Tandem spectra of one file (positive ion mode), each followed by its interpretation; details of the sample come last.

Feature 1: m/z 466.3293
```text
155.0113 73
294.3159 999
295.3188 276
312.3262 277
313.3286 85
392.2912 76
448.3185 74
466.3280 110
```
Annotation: Likely formula C23H48NO6P ([M+H]+, ion C23H49NO6P+). Class: Glycerophospholipids. Elutes at 436 s.
Peak assignments: m/z 466.3280 precursor; m/z 448.3185 C23H47NO5P+ (H2O lost); m/z 392.2912 C20H43NO4P+ (C3H6O2 lost); m/z 312.3262 C20H42NO+ (C3H7O5P lost); m/z 294.3159 C20H40N+ (C3H9O6P lost); m/z 155.0113 C3H8O5P+
Chance of each structure for C23H48NO6P [M+H]+: CCCCCCCCC=CCCCCCCCCNCCOP(=O)(O)OCC(O)CO (in silico) 0.09; something else 0.91

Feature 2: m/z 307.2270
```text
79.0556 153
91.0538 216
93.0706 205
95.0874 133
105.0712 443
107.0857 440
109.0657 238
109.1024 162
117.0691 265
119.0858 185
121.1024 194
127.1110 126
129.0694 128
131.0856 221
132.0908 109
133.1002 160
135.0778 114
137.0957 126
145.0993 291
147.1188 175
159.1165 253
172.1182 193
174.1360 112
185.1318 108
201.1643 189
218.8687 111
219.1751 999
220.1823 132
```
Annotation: The ion is C19H31O3+. Elutes at 441 s.
Peak assignments: m/z 219.1751 C15H23O+ (C4H8O2 lost); m/z 201.1643 C15H21+ (C4H10O3 lost); m/z 159.1165 C12H15+ (C7H16O3 lost); m/z 147.1188 C11H15+ (C8H16O3 lost); m/z 137.0957 C9H13O+ (C10H18O2 lost); m/z 133.1002 C10H13+ (C9H18O3 lost); m/z 131.0856 C10H11+ (C9H20O3 lost); m/z 129.0694 C10H9+ (C9H22O3 lost); m/z 127.1110 C8H15O+ (C11H16O2 lost); m/z 121.1024 C9H13+ (C10H18O3 lost); m/z 119.0858 C9H11+ (C10H20O3 lost); m/z 117.0691 C9H9+ (C10H22O3 lost); m/z 109.1024 C8H13+ (C11H18O3 lost); m/z 109.0657 C7H9O+ (C12H22O2 lost); m/z 107.0857 C8H11+; m/z 105.0712 C8H9+; m/z 95.0874 C7H11+; m/z 93.0706 C7H9+; m/z 91.0538 C7H7+; m/z 79.0556 C6H7+

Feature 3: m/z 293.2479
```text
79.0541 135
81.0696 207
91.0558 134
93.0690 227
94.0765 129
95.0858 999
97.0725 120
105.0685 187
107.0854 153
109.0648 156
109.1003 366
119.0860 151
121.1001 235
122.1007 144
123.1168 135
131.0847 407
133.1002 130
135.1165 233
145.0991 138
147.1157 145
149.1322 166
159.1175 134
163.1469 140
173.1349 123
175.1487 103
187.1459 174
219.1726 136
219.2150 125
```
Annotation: The ion is C19H33O2+. Elutes at 450 s.
Peak assignments: m/z 219.1726 C15H23O+ (C4H10O lost); m/z 175.1487 C13H19+ (C6H14O2 lost); m/z 163.1469 C12H19+ (C7H14O2 lost); m/z 159.1175 C12H15+ (C7H18O2 lost); m/z 149.1322 C11H17+ (C8H16O2 lost); m/z 147.1157 C11H15+ (C8H18O2 lost); m/z 135.1165 C10H15+ (C9H18O2 lost); m/z 133.1002 C10H13+ (C9H20O2 lost); m/z 131.0847 C10H11+ (C9H22O2 lost); m/z 123.1168 C9H15+ (C10H18O2 lost); m/z 121.1001 C9H13+ (C10H20O2 lost); m/z 119.0860 C9H11+ (C10H22O2 lost); m/z 109.1003 C8H13+ (C11H20O2 lost); m/z 109.0648 C7H9O+ (C12H24O lost); m/z 107.0854 C8H11+ (C11H22O2 lost); m/z 105.0685 C8H9+ (C11H24O2 lost); m/z 95.0858 C7H11+ (C12H22O2 lost); m/z 93.0690 C7H9+; m/z 91.0558 C7H7+; m/z 81.0696 C6H9+; m/z 79.0541 C6H7+

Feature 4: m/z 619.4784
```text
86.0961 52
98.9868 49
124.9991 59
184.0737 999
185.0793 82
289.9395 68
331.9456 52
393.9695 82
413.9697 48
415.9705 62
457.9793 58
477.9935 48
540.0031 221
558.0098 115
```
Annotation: SM 28:1;O2, C33H67N2O6P, [M+H]+; sphingomyelin by its class-specific fragments. Elutes at 468 s.
Peak assignments: m/z 184.0737 C5H15NO4P+; m/z 86.0961 C5H12N+

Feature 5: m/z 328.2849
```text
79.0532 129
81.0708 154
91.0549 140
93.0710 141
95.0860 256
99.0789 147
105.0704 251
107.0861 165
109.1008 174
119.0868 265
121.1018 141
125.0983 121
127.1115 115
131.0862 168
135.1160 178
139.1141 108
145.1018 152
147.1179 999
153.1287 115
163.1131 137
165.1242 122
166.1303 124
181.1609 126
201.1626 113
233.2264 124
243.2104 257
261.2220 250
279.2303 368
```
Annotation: Likely formula C19H34O3 ([M+NH4]+, ion C19H38NO3+). Elutes at 476 s.
Peak assignments: m/z 279.2303 C18H31O2+ (CH7NO lost); m/z 261.2220 C18H29O+ (CH9NO2 lost); m/z 243.2104 C18H27+ (CH11NO3 lost); m/z 233.2264 C17H29+ (C2H9NO3 lost); m/z 181.1609 C12H21O+ (C7H17NO2 lost); m/z 163.1131 C11H15O+ (C8H23NO2 lost); m/z 153.1287 C10H17O+ (C9H21NO2 lost); m/z 147.1179 C11H15+ (C8H23NO3 lost); m/z 145.1018 C11H13+ (C8H25NO3 lost); m/z 135.1160 C10H15+ (C9H23NO3 lost); m/z 131.0862 C10H11+ (C9H27NO3 lost); m/z 127.1115 C8H15O+; m/z 121.1018 C9H13+; m/z 119.0868 C9H11+; m/z 109.1008 C8H13+; m/z 107.0861 C8H11+; m/z 105.0704 C8H9+; m/z 95.0860 C7H11+; m/z 93.0710 C7H9+; m/z 91.0549 C7H7+; m/z 81.0708 C6H9+; m/z 79.0532 C6H7+

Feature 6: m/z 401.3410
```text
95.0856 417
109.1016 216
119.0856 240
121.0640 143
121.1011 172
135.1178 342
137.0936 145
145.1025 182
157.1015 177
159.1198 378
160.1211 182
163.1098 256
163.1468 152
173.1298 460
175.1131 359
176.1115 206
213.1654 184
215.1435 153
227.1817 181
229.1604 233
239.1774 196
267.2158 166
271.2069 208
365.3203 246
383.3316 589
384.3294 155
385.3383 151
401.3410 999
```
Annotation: The ion is C27H45O2+. Class: Steroids and steroid derivatives. Elutes at 535 s.
Peak assignments: m/z 401.3410 precursor; m/z 383.3316 C27H43O+ (H2O lost); m/z 365.3203 C27H41+ (2 H2O lost); m/z 271.2069 C19H27O+ (C8H18O lost); m/z 229.1604 C16H21O+ (C11H24O lost); m/z 227.1817 C17H23+ (C10H22O2 lost); m/z 215.1435 C15H19O+ (C12H26O lost); m/z 213.1654 C16H21+ (C11H24O2 lost); m/z 175.1131 C12H15O+; m/z 163.1468 C12H19+; m/z 157.1015 C12H13+; m/z 145.1025 C11H13+; m/z 135.1178 C10H15+; m/z 121.1011 C9H13+; m/z 121.0640 C8H9O+; m/z 119.0856 C9H11+; m/z 109.1016 C8H13+; m/z 95.0856 C7H11+
Chance of each structure: 7-Oxocholesterol, CC(C)CCCC(C)C1CCC2C3C(=O)C=C4CC(O)CCC4(C)C3CCC12C as [M+H]+ 0.11; alfacalcidol, C=C1C(=CC=C2CCCC3(C)C2CCC3C(C)CCCC(C)C)CC(O)CC1O as [M+H]+ 0.08; 7alpha,25-dihydroxycholesterol, CC(CCCC(C)(C)O)C1CCC2C3C(O)C=C4CC(O)CCC4(C)C3CCC12C as [M+H-H2O]+ 0.07; something else 0.74

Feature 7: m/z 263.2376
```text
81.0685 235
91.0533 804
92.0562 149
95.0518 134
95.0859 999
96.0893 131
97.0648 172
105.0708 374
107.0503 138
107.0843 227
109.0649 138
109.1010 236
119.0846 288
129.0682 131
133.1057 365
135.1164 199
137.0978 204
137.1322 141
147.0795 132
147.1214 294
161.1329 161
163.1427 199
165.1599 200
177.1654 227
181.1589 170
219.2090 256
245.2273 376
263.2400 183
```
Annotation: The ion is C18H31O+. Elutes at 540 s.
Peak assignments: m/z 263.2400 precursor; m/z 245.2273 C18H29+ (H2O lost); m/z 219.2090 C16H27+ (C2H4O lost); m/z 181.1589 C12H21O+ (C6H10 lost); m/z 177.1654 C13H21+ (C5H10O lost); m/z 161.1329 C12H17+ (C6H14O lost); m/z 137.1322 C10H17+ (C8H14O lost); m/z 137.0978 C9H13O+ (C9H18 lost); m/z 135.1164 C10H15+ (C8H16O lost); m/z 119.0846 C9H11+ (C9H20O lost); m/z 109.1010 C8H13+ (C10H18O lost); m/z 109.0649 C7H9O+ (C11H22 lost); m/z 107.0843 C8H11+ (C10H20O lost); m/z 107.0503 C7H7O+ (C11H24 lost); m/z 105.0708 C8H9+ (C10H22O lost); m/z 97.0648 C6H9O+ (C12H22 lost); m/z 95.0859 C7H11+ (C11H20O lost); m/z 91.0533 C7H7+ (C11H24O lost); m/z 81.0685 C6H9+ (C12H22O lost)

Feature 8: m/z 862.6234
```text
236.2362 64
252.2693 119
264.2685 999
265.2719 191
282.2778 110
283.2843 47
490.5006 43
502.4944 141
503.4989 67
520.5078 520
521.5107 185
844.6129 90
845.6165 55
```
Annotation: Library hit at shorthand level: Hex2Cer 18:1;O2/16:0 | C46H87NO13 | [M+H]+. Belongs to dihexosylceramide. Elutes at 568 s.
Peak assignments: m/z 844.6129 C46H86NO12+ (H2O lost); m/z 520.5078 C34H66NO2+; m/z 502.4944 C34H64NO+; m/z 490.5006 C33H64NO+; m/z 282.2778 C18H36NO+; m/z 264.2685 C18H34N+; m/z 252.2693 C17H34N+

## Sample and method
Sample origin: Homo sapiens
Acquired on: maXis
Study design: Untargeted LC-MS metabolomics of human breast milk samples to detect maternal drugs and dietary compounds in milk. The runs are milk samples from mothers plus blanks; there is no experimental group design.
Sample: method: RPLC positive mode, maXis impact HD; material: breast milk
Project: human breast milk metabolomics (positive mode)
